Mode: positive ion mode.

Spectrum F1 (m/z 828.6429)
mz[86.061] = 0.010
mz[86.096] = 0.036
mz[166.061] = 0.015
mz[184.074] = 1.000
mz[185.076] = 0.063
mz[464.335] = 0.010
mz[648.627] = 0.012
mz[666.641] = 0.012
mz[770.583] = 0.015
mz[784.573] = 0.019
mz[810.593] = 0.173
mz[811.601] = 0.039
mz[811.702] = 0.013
Likely formula C47H90NO8P ([M+H]+, ion C47H91NO8P+). Likely class: Glycerophospholipids. Retention time: 1.0 min.
Fragment ions: 184.074: C5H15NO4P+

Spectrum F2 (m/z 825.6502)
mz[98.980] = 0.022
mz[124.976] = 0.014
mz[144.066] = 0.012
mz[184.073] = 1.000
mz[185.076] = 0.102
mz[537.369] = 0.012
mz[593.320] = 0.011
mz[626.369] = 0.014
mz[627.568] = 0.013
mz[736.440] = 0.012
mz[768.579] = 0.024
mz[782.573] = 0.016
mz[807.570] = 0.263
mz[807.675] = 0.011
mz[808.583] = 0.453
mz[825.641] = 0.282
The ion is C47H90N2O7P+. Retention time: 1.1 min.
Fragment ions: 825.641: precursor; 184.073: C5H15NO4P+

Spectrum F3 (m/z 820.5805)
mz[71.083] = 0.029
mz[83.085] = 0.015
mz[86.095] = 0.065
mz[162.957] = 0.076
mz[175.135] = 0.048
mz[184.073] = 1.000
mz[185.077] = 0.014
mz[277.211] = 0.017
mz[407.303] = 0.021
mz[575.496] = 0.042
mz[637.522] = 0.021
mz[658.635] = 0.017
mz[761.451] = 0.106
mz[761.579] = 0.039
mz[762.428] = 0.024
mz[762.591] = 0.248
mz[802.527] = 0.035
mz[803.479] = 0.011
Ion formula probably C47H83NO8P+. Retention time: 1.5 min.
Fragment ions: 184.073: C5H15NO4P+; 86.095: C5H12N+

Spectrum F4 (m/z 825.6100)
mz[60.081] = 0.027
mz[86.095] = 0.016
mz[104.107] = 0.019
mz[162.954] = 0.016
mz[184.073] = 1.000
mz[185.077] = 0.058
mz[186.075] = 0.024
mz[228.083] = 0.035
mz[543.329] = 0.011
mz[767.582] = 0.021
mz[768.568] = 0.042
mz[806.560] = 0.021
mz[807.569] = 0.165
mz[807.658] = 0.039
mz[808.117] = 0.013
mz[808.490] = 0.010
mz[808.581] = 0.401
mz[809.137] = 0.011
Likely formula C46H82NO8P ([M+NH4]+, ion C46H86N2O8P+). Likely class: Glycerophospholipids. Retention time: 3.3 min.
Fragment ions: 808.581: C46H83NO8P+; 184.073: C5H15NO4P+

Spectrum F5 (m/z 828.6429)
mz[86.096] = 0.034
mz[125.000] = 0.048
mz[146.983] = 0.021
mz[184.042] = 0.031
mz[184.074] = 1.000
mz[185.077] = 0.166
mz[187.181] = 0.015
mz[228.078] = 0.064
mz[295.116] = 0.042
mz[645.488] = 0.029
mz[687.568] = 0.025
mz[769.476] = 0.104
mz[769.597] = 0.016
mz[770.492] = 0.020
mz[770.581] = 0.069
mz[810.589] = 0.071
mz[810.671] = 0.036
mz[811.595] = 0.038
Ion formula probably C47H91NO8P+. Retention time: 3.9 min.
Fragment ions: 228.078: C10H15NO3P+; 184.074: C5H15NO4P+; 125.000: C2H6O4P+

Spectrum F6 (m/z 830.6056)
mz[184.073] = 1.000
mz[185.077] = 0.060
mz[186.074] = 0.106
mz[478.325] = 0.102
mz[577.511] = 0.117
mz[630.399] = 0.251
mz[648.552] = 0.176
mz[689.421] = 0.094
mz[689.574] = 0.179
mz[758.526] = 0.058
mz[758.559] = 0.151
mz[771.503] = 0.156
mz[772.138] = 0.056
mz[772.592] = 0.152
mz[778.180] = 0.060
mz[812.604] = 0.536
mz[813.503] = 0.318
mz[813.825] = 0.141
Ion formula probably C49H85NO7P+. This ion alone may not settle the call. Retention time: 4.5 min.
Fragment ions: 758.559: C49H77NO3P+; 630.399: C37H59O6P+•; 478.325: C24H49NO6P+; 184.073: C5H15NO4P+

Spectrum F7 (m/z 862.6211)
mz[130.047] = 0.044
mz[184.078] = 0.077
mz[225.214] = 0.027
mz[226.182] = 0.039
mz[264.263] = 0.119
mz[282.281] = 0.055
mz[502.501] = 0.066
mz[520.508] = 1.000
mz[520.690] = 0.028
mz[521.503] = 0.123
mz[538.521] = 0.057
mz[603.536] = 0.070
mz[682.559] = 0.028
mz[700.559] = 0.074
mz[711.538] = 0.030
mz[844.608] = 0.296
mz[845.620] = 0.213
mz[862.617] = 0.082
Likely formula C46H87NO13 ([M+H]+, ion C46H88NO13+). Likely class: Sphingolipids. Retention time: 8.5 min.
Fragment ions: 862.617: precursor; 845.620: C46H87NO12+•; 844.608: C46H86NO12+; 603.536: C39H71O4+; 538.521: C34H68NO3+; 520.508: C34H66NO2+; 282.281: C18H36NO+

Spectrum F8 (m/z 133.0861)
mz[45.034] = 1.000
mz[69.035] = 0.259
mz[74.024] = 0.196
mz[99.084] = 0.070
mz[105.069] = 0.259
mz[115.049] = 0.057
The ion is C6H13O3+. Retention time: 8.9 min.
Fragment ions: 45.034: C2H5O+

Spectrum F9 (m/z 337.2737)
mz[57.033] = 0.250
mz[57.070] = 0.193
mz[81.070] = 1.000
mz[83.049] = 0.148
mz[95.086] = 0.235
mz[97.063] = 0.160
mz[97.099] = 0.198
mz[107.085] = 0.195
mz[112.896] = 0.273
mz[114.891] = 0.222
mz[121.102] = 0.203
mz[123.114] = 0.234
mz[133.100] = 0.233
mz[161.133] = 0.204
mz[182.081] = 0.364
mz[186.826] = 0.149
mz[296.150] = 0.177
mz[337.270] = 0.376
The ion is C21H37O3+. Retention time: 12.5 min.
Fragment ions: 337.270: precursor; 161.133: C12H17+; 133.100: C10H13+; 121.102: C9H13+; 107.085: C8H11+; 95.086: C7H11+; 83.049: C5H7O+; 81.070: C6H9+; 57.070: C4H9+; 57.033: C3H5O+

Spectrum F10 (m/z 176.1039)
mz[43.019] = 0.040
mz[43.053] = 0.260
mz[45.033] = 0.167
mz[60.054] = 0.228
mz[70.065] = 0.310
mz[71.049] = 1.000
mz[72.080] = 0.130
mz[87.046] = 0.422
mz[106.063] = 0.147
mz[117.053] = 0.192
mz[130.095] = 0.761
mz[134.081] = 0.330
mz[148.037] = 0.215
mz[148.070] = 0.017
Likely formula C6H13N3O3 ([M+H]+, ion C6H14N3O3+). Retention time: 28.8 min.
Candidates for C6H13N3O3 [M+H]+, with the chance of each: 5-Guanidino-2-hydroxypentanoic acid, N=C(N)NCCCC(O)C(=O)O (35%); none of these (65%)
Fragment ions: 134.081: C5H12NO3+; 72.080: C4H10N+; 71.049: C4H7O+; 70.065: C4H8N+; 45.033: C2H5O+; 43.053: C3H7+

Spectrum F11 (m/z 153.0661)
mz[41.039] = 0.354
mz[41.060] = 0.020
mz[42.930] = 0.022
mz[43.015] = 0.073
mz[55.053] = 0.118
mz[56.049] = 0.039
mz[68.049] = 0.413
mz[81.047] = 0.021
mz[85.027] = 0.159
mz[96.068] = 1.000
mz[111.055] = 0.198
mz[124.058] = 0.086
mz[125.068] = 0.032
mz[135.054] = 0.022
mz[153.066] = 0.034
The ion is C7H9N2O2+. Retention time: 31.7 min.
Candidates for C7H10N2O3 [M+H-H2O]+, with the chance of each: 1-methyl-5-imidazolelactic acid, Cn1cncc1CC(O)C(=O)O (10%); none of these (90%)
Fragment ions: 153.066: precursor; 111.055: C5H7N2O+; 85.027: C4H5O2+; 68.049: C4H6N+; 55.053: C4H7+; 41.039: C3H5+

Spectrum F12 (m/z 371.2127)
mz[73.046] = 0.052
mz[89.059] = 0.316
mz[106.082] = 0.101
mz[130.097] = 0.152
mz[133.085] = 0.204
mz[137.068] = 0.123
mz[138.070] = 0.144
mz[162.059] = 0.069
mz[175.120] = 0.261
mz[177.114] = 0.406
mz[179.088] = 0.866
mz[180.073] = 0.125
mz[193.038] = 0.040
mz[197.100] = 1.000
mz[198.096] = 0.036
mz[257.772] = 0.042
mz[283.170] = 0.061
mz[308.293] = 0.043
The ion is C12H28N8NaO4+. Likely class: Carboxylic acids and derivatives. Retention time: 45.3 min.
Fragment ions: 177.114: C9H13N4+; 137.068: C5H10N2NaO+; 130.097: C5H12N3O+; 89.059: C4H9O2+

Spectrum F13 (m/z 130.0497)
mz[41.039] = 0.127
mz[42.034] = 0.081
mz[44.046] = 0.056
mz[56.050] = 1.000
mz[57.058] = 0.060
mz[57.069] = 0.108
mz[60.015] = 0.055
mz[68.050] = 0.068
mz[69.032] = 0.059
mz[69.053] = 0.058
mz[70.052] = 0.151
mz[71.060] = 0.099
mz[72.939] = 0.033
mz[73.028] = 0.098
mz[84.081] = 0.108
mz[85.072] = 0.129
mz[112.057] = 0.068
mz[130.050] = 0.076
The ion is C5H8NO3+. Likely class: Carboxylic acids and derivatives. Retention time: 60.3 min.
Candidates for C5H7NO3 [M+H]+, with the chance of each: Pyroglutamic acid, O=C1CCC(C(=O)O)N1 (18%); 1-formylazetidine-2-carboxylic acid, O=CN1CCC1C(=O)O (11%); none of these (71%)
Fragment ions: 130.050: precursor; 73.028: C3H5O2+; 68.050: C4H6N+; 56.050: C3H6N+; 42.034: C2H4N+; 41.039: C3H5+

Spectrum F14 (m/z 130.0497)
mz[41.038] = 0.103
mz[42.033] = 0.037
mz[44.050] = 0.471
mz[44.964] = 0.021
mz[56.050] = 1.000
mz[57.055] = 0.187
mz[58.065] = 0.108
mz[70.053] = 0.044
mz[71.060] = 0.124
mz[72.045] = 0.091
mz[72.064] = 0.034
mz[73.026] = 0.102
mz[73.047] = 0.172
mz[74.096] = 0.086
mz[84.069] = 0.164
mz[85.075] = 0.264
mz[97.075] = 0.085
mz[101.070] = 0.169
The ion is C5H8NO3+. Likely class: Carboxylic acids and derivatives. Retention time: 62.8 min.
Candidates for C5H7NO3 [M+H]+, with the chance of each: Pyroglutamic acid, O=C1CCC(C(=O)O)N1 (11%); none of these (89%)
Fragment ions: 72.045: C3H6NO+; 58.065: C3H8N+; 56.050: C3H6N+; 44.050: C2H6N+; 41.038: C3H5+

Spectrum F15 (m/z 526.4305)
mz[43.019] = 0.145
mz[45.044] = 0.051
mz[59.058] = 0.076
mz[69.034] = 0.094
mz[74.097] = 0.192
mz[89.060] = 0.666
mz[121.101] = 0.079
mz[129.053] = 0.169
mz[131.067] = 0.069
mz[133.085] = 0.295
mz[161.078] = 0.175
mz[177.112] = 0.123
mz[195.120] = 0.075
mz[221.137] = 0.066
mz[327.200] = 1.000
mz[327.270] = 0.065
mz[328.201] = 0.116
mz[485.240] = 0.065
Likely formula C27H56O8 ([M+NH4]+, ion C27H60NO8+). Likely class: Organooxygen compounds. Retention time: 107.8 min.
Candidates for C27H56O8 [M+NH4]+, with the chance of each: CCCCCCCCCCCC(C)OCCOCCOCCOCCOCCOCCOCCO (in silico) (7%); CCCCCCCCCCCCCOCCOCCOCCOCCOCCOCCOCCO (7%); none of these (86%)
Fragment ions: 327.200: C14H31O8+; 129.053: C6H9O3+; 121.101: C9H13+; 69.034: C4H5O+

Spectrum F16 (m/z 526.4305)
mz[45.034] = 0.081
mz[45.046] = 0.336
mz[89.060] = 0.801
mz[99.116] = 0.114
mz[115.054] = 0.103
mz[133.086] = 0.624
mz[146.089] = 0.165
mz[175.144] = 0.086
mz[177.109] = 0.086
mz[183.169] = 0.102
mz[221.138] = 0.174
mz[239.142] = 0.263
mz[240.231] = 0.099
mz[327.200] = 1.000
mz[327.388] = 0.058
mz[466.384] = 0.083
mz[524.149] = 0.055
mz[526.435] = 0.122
Likely formula C27H56O8 ([M+NH4]+, ion C27H60NO8+). Likely class: Organooxygen compounds. Retention time: 120.0 min.
Candidates for C27H56O8 [M+NH4]+, with the chance of each: CCCCCCCCCCCC(C)OCCOCCOCCOCCOCCOCCOCCO (in silico) (7%); CCCCCCCCCCCCCOCCOCCOCCOCCOCCOCCOCCO (7%); none of these (86%)
Fragment ions: 526.435: precursor; 327.200: C14H31O8+; 240.231: C15H30NO+; 115.054: C9H7+; 99.116: C7H15+; 45.034: C2H5O+

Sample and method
Sample origin: Homo sapiens
Acquired on: 6545 Q-TOF LC/MS
Dose: 10 uL injection
Project: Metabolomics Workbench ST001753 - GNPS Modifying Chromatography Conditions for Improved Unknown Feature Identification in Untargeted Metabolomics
